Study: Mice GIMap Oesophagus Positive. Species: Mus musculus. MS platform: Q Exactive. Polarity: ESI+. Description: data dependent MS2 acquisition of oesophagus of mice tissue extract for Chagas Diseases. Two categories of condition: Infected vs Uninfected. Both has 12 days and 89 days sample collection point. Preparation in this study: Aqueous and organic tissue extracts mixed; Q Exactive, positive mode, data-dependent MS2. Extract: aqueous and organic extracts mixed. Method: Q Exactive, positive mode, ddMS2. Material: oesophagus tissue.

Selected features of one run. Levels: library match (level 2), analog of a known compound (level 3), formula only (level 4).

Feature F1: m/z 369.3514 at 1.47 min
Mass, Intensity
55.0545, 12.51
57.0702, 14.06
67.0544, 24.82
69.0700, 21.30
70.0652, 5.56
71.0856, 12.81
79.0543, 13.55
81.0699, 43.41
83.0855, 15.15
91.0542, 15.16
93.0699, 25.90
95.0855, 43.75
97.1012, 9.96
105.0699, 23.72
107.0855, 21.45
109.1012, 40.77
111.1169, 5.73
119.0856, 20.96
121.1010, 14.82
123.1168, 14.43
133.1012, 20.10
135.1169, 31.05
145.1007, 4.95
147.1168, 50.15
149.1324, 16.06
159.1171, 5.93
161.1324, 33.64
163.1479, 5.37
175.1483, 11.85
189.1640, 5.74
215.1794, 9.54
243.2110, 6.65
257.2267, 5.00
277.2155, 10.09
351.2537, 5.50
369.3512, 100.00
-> Precursor ion composition C27H45+; no structure assigned.
Peak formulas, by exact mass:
  55.0545 C4H7+
  57.0702 C4H9+
  67.0544 C5H7+
  69.0700 C5H9+
  71.0856 C5H11+
  79.0543 C6H7+
  81.0699 C6H9+
  83.0855 C6H11+
  91.0542 C7H7+
  93.0699 C7H9+
  95.0855 C7H11+
  97.1012 C7H13+
  105.0699 C8H9+
  107.0855 C8H11+
  109.1012 C8H13+
  111.1169 C8H15+
  119.0856 C9H11+
  121.1010 C9H13+
  123.1168 C9H15+
  133.1012 C10H13+
  135.1169 C10H15+
  145.1007 C11H13+
  147.1168 C11H15+
  149.1324 C11H17+
  159.1171 C12H15+
  161.1324 C12H17+
  163.1479 C12H19+
  175.1483 C13H19+ (C14H26 lost)
  189.1640 C14H21+ (C13H24 lost)
  215.1794 C16H23+ (C11H22 lost)
  243.2110 C18H27+ (C9H18 lost)
  257.2267 C19H29+ (C8H16 lost)
  369.3512 precursor

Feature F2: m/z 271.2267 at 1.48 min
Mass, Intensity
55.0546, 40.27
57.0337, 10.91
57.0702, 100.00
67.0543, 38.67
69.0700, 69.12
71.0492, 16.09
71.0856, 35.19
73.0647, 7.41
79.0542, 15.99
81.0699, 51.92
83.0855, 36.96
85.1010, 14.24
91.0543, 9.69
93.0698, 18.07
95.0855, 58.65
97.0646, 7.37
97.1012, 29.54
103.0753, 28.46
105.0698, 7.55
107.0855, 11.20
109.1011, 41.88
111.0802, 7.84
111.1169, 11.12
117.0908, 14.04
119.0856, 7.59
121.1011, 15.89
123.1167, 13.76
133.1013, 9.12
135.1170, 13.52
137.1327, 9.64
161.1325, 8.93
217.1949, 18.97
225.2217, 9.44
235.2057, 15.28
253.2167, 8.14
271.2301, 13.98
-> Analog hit: FA 14:1 | [M+H]+ | delta +44.0262 | +C2H4O. So [M+H]+ of C16H30O3. The link is tentative.
Peak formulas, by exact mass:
  55.0546 C4H7+
  57.0337 C3H5O+
  57.0702 C4H9+
  67.0543 C5H7+
  69.0700 C5H9+
  71.0492 C4H7O+
  71.0856 C5H11+
  73.0647 C4H9O+ (C12H22O2 lost)
  79.0542 C6H7+ (C10H24O3 lost)
  81.0699 C6H9+ (C10H22O3 lost)
  83.0855 C6H11+ (C10H20O3 lost)
  85.1010 C6H13+ (C10H18O3 lost)
  93.0698 C7H9+ (C9H22O3 lost)
  95.0855 C7H11+ (C9H20O3 lost)
  97.0646 C6H9O+ (C10H22O2 lost)
  97.1012 C7H13+ (C9H18O3 lost)
  103.0753 C5H11O2+ (C11H20O lost)
  105.0698 C8H9+ (C8H22O3 lost)
  107.0855 C8H11+ (C8H20O3 lost)
  109.1011 C8H13+ (C8H18O3 lost)
  111.0802 C7H11O+ (C9H20O2 lost)
  111.1169 C8H15+ (C8H16O3 lost)
  117.0908 C6H13O2+ (C10H18O lost)
  121.1011 C9H13+ (C7H18O3 lost)
  123.1167 C9H15+ (C7H16O3 lost)
  135.1170 C10H15+ (C6H16O3 lost)
  137.1327 C10H17+ (C6H14O3 lost)
  235.2057 C16H27O+ (2 H2O lost)
  253.2167 C16H29O2+ (H2O lost)

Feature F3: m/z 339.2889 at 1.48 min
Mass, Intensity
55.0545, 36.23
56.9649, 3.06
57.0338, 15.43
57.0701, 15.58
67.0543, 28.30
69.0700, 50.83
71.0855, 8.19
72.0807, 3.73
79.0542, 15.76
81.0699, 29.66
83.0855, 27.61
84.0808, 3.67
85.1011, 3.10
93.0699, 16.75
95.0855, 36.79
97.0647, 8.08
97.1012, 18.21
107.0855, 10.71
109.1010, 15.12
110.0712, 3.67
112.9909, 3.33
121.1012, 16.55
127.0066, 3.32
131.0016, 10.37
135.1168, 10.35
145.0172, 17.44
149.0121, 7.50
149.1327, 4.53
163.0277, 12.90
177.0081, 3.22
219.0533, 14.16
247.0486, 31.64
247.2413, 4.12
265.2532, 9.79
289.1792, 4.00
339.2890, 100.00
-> Ion formula C21H39O3+; adduct and structure open. Class: Glycerolipids. Estimated probability 1.00.
Peak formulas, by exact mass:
  55.0545 C4H7+
  57.0338 C3H5O+
  57.0701 C4H9+
  67.0543 C5H7+
  69.0700 C5H9+
  71.0855 C5H11+
  79.0542 C6H7+
  81.0699 C6H9+
  83.0855 C6H11+
  85.1011 C6H13+
  93.0699 C7H9+
  95.0855 C7H11+
  97.0647 C6H9O+
  97.1012 C7H13+
  107.0855 C8H11+
  109.1010 C8H13+
  121.1012 C9H13+
  135.1168 C10H15+
  149.1327 C11H17+ (C10H22O3 lost)
  247.2413 C18H31+ (C3H8O3 lost)
  265.2532 C18H33O+ (C3H6O2 lost)
  339.2890 precursor

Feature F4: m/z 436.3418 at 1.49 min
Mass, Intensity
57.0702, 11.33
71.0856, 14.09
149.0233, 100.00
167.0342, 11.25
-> Likely formula C26H42O4 ([M+NH4]+, ion C26H46NO4+). Class: Benzene and substituted derivatives. Estimated probability 0.98.
Peak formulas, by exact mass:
  57.0702 C4H9+
  71.0856 C5H11+
  149.0233 C8H5O3+
  167.0342 C8H7O4+

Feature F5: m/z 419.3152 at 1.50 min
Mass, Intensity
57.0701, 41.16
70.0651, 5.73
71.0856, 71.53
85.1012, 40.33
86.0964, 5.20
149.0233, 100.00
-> The ion is best explained as C26H43O4+.
Peak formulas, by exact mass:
  57.0701 C4H9+
  71.0856 C5H11+
  85.1012 C6H13+
  149.0233 C8H5O3+

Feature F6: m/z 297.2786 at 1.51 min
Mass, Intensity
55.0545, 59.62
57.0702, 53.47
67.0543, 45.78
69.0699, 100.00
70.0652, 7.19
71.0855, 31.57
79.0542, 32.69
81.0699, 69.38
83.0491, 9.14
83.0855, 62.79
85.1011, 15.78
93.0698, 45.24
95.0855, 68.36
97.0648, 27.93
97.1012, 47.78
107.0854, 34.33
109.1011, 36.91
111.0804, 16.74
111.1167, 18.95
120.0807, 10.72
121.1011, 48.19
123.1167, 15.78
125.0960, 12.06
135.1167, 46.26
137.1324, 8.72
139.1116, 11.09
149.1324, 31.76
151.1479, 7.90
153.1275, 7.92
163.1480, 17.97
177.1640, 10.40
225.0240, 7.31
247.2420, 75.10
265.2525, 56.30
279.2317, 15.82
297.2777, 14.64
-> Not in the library, but it fragments like Methyl 12-hydroxyoctadecanoate (CCCCCCC(O)CCCCCCCCCCC(=O)OC) offset by -18.0106 = -H2O. Ion formula C19H37O2+. Reads as water lost: an anhydro form, or an in-source dehydration ion of the same compound.
Peak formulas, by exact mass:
  55.0545 C4H7+
  57.0702 C4H9+
  67.0543 C5H7+
  69.0699 C5H9+
  71.0855 C5H11+
  79.0542 C6H7+
  81.0699 C6H9+
  83.0491 C5H7O+
  83.0855 C6H11+
  85.1011 C6H13+
  93.0698 C7H9+
  95.0855 C7H11+
  97.0648 C6H9O+
  97.1012 C7H13+
  107.0854 C8H11+ (C11H26O2 lost)
  109.1011 C8H13+ (C11H24O2 lost)
  111.0804 C7H11O+ (C12H26O lost)
  111.1167 C8H15+ (C11H22O2 lost)
  121.1011 C9H13+ (C10H24O2 lost)
  123.1167 C9H15+ (C10H22O2 lost)
  125.0960 C8H13O+ (C11H24O lost)
  135.1167 C10H15+ (C9H22O2 lost)
  137.1324 C10H17+ (C9H20O2 lost)
  139.1116 C9H15O+ (C10H22O lost)
  149.1324 C11H17+ (C8H20O2 lost)
  151.1479 C11H19+ (C8H18O2 lost)
  153.1275 C10H17O+ (C9H20O lost)
  163.1480 C12H19+ (C7H18O2 lost)
  247.2420 C18H31+ (CH6O2 lost)
  265.2525 C18H33O+ (CH4O lost)
  297.2777 precursor

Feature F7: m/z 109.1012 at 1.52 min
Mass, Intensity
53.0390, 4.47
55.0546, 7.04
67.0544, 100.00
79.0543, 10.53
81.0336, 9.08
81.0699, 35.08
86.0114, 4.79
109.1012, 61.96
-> Ion formula C8H13+; adduct and structure open. Estimated probability 1.00.
Peak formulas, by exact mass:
  53.0390 C4H5+ (C4H8 lost)
  55.0546 C4H7+ (C4H6 lost)
  67.0544 C5H7+ (C3H6 lost)
  79.0543 C6H7+ (C2H6 lost)
  81.0699 C6H9+ (C2H4 lost)
  109.1012 precursor

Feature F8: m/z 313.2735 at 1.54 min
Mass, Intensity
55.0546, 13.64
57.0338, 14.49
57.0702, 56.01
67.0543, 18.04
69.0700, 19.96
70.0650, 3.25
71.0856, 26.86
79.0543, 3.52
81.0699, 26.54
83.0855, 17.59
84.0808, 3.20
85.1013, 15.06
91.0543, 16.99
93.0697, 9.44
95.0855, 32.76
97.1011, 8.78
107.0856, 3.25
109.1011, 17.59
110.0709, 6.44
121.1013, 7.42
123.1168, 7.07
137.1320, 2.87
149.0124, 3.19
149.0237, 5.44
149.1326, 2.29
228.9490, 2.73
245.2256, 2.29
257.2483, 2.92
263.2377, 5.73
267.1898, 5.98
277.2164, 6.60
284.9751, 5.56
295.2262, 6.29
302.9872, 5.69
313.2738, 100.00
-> Ion formula C19H37O3+; adduct and structure open. Class: Glycerolipids. Estimated probability 1.00.
Peak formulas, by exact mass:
  55.0546 C4H7+
  57.0338 C3H5O+
  57.0702 C4H9+
  67.0543 C5H7+
  69.0700 C5H9+
  71.0856 C5H11+
  79.0543 C6H7+
  81.0699 C6H9+
  83.0855 C6H11+
  85.1013 C6H13+
  91.0543 C7H7+
  93.0697 C7H9+
  95.0855 C7H11+
  97.1011 C7H13+
  107.0856 C8H11+
  109.1011 C8H13+
  121.1013 C9H13+ (C10H24O3 lost)
  123.1168 C9H15+ (C10H22O3 lost)
  137.1320 C10H17+ (C9H20O3 lost)
  149.1326 C11H17+ (C8H20O3 lost)
  245.2256 C18H29+ (CH8O3 lost)
  257.2483 C16H33O2+ (C3H4O lost)
  263.2377 C18H31O+ (CH6O2 lost)
  313.2738 precursor

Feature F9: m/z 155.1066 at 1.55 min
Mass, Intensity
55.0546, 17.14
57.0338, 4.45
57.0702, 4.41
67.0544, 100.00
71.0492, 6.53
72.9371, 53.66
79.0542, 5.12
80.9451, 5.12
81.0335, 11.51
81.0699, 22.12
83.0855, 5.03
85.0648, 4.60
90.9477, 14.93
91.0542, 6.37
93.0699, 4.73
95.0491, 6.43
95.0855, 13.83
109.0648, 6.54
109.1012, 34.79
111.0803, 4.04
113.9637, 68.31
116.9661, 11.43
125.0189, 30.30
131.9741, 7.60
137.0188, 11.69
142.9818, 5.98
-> Likely formula C9H14O2 ([M+H]+, ion C9H15O2+). Estimated probability 0.92.
Possible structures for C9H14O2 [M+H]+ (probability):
  2-nonen-4-olide, CCCCCC1C=CC(=O)O1 (0.12)
  other (0.88)
Peak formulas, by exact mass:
  55.0546 C4H7+ (C5H8O2 lost)
  57.0338 C3H5O+ (C6H10O lost)
  57.0702 C4H9+ (C5H6O2 lost)
  67.0544 C5H7+ (C4H8O2 lost)
  71.0492 C4H7O+ (C5H8O lost)
  79.0542 C6H7+ (C3H8O2 lost)
  81.0335 C5H5O+ (C4H10O lost)
  81.0699 C6H9+ (C3H6O2 lost)
  83.0855 C6H11+ (C3H4O2 lost)
  85.0648 C5H9O+ (C4H6O lost)
  91.0542 C7H7+ (C2H8O2 lost)
  93.0699 C7H9+ (C2H6O2 lost)
  95.0491 C6H7O+ (C3H8O lost)
  95.0855 C7H11+ (C2H4O2 lost)
  109.0648 C7H9O+ (C2H6O lost)
  109.1012 C8H13+ (CH2O2 lost)
  111.0803 C7H11O+ (C2H4O lost)

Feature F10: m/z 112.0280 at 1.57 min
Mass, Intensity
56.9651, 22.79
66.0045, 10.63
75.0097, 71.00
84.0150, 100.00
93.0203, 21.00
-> Not annotated.

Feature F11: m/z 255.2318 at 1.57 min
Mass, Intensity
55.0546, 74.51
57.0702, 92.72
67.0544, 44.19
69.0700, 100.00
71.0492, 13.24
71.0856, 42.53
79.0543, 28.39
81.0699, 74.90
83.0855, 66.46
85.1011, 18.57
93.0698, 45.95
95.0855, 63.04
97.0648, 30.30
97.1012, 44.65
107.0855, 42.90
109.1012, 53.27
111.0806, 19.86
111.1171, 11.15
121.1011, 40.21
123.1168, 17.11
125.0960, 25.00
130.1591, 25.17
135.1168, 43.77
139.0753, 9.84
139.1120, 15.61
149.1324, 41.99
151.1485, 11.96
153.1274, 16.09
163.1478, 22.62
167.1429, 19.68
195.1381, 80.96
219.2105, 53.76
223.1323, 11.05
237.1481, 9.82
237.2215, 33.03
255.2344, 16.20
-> Ion formula C16H31O2+; adduct and structure open. Class: Fatty Acyls. Estimated probability 1.00.
Peak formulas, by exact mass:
  55.0546 C4H7+
  57.0702 C4H9+ (C12H22O2 lost)
  67.0544 C5H7+ (C11H24O2 lost)
  69.0700 C5H9+ (C11H22O2 lost)
  71.0492 C4H7O+ (C12H24O lost)
  71.0856 C5H11+ (C11H20O2 lost)
  79.0543 C6H7+ (C10H24O2 lost)
  81.0699 C6H9+ (C10H22O2 lost)
  83.0855 C6H11+ (C10H20O2 lost)
  85.1011 C6H13+ (C10H18O2 lost)
  93.0698 C7H9+ (C9H22O2 lost)
  95.0855 C7H11+ (C9H20O2 lost)
  97.0648 C6H9O+ (C10H22O lost)
  97.1012 C7H13+ (C9H18O2 lost)
  107.0855 C8H11+ (C8H20O2 lost)
  109.1012 C8H13+ (C8H18O2 lost)
  111.0806 C7H11O+ (C9H20O lost)
  111.1171 C8H15+ (C8H16O2 lost)
  121.1011 C9H13+ (C7H18O2 lost)
  123.1168 C9H15+ (C7H16O2 lost)
  125.0960 C8H13O+ (C8H18O lost)
  135.1168 C10H15+ (C6H16O2 lost)
  139.1120 C9H15O+ (C7H16O lost)
  151.1485 C11H19+ (C5H12O2 lost)
  153.1274 C10H17O+ (C6H14O lost)
  167.1429 C11H19O+ (C5H12O lost)
  219.2105 C16H27+ (2 H2O lost)
  237.2215 C16H29O+ (H2O lost)
  255.2344 precursor

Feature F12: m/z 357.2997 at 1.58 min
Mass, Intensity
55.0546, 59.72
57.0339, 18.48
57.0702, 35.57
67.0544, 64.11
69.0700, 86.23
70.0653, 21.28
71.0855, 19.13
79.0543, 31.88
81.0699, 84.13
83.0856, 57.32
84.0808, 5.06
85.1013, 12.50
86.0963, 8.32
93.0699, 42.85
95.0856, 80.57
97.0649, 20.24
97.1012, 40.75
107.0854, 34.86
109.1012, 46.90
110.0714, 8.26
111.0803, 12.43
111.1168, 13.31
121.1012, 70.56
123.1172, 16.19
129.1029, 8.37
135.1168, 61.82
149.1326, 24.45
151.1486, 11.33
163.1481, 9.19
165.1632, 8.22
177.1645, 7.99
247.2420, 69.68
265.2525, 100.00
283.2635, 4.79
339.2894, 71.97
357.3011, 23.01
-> C21H40O4, seen as [M+H]+: MG 18:1. Compound class: monoacylglycerol.
Peak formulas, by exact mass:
  55.0546 C4H7+
  57.0339 C3H5O+
  57.0702 C4H9+
  67.0544 C5H7+
  69.0700 C5H9+
  71.0855 C5H11+
  79.0543 C6H7+
  81.0699 C6H9+
  83.0856 C6H11+
  85.1013 C6H13+
  93.0699 C7H9+
  95.0856 C7H11+
  97.0649 C6H9O+
  97.1012 C7H13+
  107.0854 C8H11+
  109.1012 C8H13+
  111.0803 C7H11O+
  111.1168 C8H15+
  121.1012 C9H13+
  123.1172 C9H15+
  135.1168 C10H15+
  149.1326 C11H17+
  151.1486 C11H19+
  163.1481 C12H19+ (C9H22O4 lost)
  165.1632 C12H21+ (C9H20O4 lost)
  177.1645 C13H21+ (C8H20O4 lost)
  247.2420 C18H31+ (C3H10O4 lost)
  265.2525 C18H33O+ (C3H8O3 lost)
  283.2635 C18H35O2+ (C3H6O2 lost)
  339.2894 C21H39O3+ (H2O lost)
  357.3011 precursor

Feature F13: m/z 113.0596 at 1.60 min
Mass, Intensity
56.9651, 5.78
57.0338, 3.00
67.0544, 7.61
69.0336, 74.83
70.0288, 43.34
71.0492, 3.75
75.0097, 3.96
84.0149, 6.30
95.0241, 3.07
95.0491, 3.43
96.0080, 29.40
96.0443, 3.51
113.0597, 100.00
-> Ion formula C6H9O2+; adduct and structure open. Estimated probability 0.97.
Possible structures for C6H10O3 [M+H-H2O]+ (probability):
  (Hydroxyethyl)methacrylate, C=C(C)C(=O)OCCO (0.30)
  other (0.70)
Peak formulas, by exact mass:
  57.0338 C3H5O+ (C3H4O lost)
  67.0544 C5H7+ (CH2O2 lost)
  69.0336 C4H5O+ (C2H4O lost)
  71.0492 C4H7O+ (C2H2O lost)
  95.0491 C6H7O+ (H2O lost)
  113.0597 precursor

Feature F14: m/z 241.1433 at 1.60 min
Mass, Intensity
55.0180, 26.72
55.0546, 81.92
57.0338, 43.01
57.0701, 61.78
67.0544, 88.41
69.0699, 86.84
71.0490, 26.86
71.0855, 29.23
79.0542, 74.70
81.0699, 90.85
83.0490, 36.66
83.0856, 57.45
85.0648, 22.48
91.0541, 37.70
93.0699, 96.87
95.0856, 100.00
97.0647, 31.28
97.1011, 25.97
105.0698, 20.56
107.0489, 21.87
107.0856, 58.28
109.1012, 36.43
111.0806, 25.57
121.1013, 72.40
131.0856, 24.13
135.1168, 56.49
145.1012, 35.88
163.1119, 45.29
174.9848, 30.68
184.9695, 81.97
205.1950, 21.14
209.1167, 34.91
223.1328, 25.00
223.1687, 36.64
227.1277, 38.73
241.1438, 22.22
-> Formula only (level 4): C13H20O4, [M+H]+.
Peak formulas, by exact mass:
  55.0180 C3H3O+ (C10H18O3 lost)
  55.0546 C4H7+ (C9H14O4 lost)
  57.0338 C3H5O+ (C10H16O3 lost)
  57.0701 C4H9+ (C9H12O4 lost)
  67.0544 C5H7+ (C8H14O4 lost)
  69.0699 C5H9+ (C8H12O4 lost)
  71.0490 C4H7O+ (C9H14O3 lost)
  71.0855 C5H11+ (C8H10O4 lost)
  79.0542 C6H7+ (C7H14O4 lost)
  81.0699 C6H9+ (C7H12O4 lost)
  83.0490 C5H7O+ (C8H14O3 lost)
  83.0856 C6H11+ (C7H10O4 lost)
  85.0648 C5H9O+ (C8H12O3 lost)
  91.0541 C7H7+ (C6H14O4 lost)
  93.0699 C7H9+ (C6H12O4 lost)
  95.0856 C7H11+ (C6H10O4 lost)
  97.0647 C6H9O+ (C7H12O3 lost)
  97.1011 C7H13+ (C6H8O4 lost)
  105.0698 C8H9+ (C5H12O4 lost)
  107.0489 C7H7O+ (C6H14O3 lost)
  107.0856 C8H11+ (C5H10O4 lost)
  109.1012 C8H13+ (C5H8O4 lost)
  111.0806 C7H11O+ (C6H10O3 lost)
  121.1013 C9H13+ (C4H8O4 lost)
  131.0856 C10H11+ (C3H10O4 lost)
  135.1168 C10H15+ (C3H6O4 lost)
  145.1012 C11H13+ (C2H8O4 lost)
  163.1119 C11H15O+ (C2H6O3 lost)
  209.1167 C12H17O3+ (CH4O lost)
  223.1328 C13H19O3+ (H2O lost)
  227.1277 C12H19O4+ (CH2 lost)
  241.1438 precursor

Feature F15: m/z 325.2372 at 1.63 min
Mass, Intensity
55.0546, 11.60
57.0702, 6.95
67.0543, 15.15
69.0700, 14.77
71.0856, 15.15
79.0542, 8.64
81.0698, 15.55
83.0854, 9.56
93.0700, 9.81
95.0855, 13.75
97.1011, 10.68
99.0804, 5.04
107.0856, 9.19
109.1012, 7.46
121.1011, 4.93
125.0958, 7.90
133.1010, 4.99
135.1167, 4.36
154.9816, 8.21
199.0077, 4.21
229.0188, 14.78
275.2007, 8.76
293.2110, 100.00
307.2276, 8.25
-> Ion formula C19H33O4+; adduct and structure open. Estimated probability 1.00.
Peak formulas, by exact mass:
  55.0546 C4H7+
  57.0702 C4H9+
  67.0543 C5H7+
  69.0700 C5H9+
  71.0856 C5H11+
  79.0542 C6H7+
  81.0698 C6H9+
  83.0854 C6H11+
  93.0700 C7H9+
  95.0855 C7H11+
  97.1011 C7H13+
  99.0804 C6H11O+
  107.0856 C8H11+
  109.1012 C8H13+
  121.1011 C9H13+
  125.0958 C8H13O+
  133.1010 C10H13+ (C9H20O4 lost)
  135.1167 C10H15+ (C9H18O4 lost)
  275.2007 C18H27O2+ (CH6O2 lost)
  293.2110 C18H29O3+ (CH4O lost)
  307.2276 C19H31O3+ (H2O lost)

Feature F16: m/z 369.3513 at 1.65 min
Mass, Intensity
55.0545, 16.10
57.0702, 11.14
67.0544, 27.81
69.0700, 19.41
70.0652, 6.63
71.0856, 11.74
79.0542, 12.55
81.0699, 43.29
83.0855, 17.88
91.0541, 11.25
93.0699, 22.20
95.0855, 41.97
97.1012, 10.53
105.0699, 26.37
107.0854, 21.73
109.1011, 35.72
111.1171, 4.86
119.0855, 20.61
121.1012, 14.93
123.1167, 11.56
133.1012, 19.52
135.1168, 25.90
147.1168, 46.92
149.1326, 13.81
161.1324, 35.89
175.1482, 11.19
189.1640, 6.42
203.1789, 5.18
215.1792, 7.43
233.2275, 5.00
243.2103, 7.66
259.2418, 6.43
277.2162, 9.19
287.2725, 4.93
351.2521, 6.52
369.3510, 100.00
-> The ion is best explained as C27H45+.
Peak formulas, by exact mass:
  55.0545 C4H7+
  57.0702 C4H9+
  67.0544 C5H7+
  69.0700 C5H9+
  71.0856 C5H11+
  79.0542 C6H7+
  81.0699 C6H9+
  83.0855 C6H11+
  91.0541 C7H7+
  93.0699 C7H9+
  95.0855 C7H11+
  97.1012 C7H13+
  105.0699 C8H9+
  107.0854 C8H11+
  109.1011 C8H13+
  111.1171 C8H15+
  119.0855 C9H11+
  121.1012 C9H13+
  123.1167 C9H15+
  133.1012 C10H13+
  135.1168 C10H15+
  147.1168 C11H15+
  149.1326 C11H17+
  161.1324 C12H17+
  175.1482 C13H19+ (C14H26 lost)
  189.1640 C14H21+ (C13H24 lost)
  203.1789 C15H23+ (C12H22 lost)
  215.1792 C16H23+ (C11H22 lost)
  243.2103 C18H27+ (C9H18 lost)
  259.2418 C19H31+ (C8H14 lost)
  287.2725 C21H35+ (C6H10 lost)
  369.3510 precursor

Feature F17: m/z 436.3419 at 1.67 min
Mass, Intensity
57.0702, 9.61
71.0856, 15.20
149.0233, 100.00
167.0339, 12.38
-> Likely formula C26H42O4 ([M+NH4]+, ion C26H46NO4+). Class: Benzene and substituted derivatives. Estimated probability 0.98.
Peak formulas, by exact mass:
  57.0702 C4H9+
  71.0856 C5H11+
  149.0233 C8H5O3+
  167.0339 C8H7O4+

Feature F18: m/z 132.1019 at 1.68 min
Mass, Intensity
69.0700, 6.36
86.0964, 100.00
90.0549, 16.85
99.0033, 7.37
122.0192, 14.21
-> Likely formula C6H13NO2 ([M+H]+, ion C6H14NO2+). Class: Carboxylic acids and derivatives. Estimated probability 0.99.
Possible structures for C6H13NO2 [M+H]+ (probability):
  Leucine, CC(C)CC(N)C(=O)O (0.21)
  Isoleucine, CCC(C)C(N)C(=O)O (0.13)
  Norleucine, CCCCC(N)C(=O)O (0.03)
  other (0.63)
Peak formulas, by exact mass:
  69.0700 C5H9+ (CH5NO2 lost)
  86.0964 C5H12N+ (CH2O2 lost)
  90.0549 C3H8NO2+ (C3H6 lost)
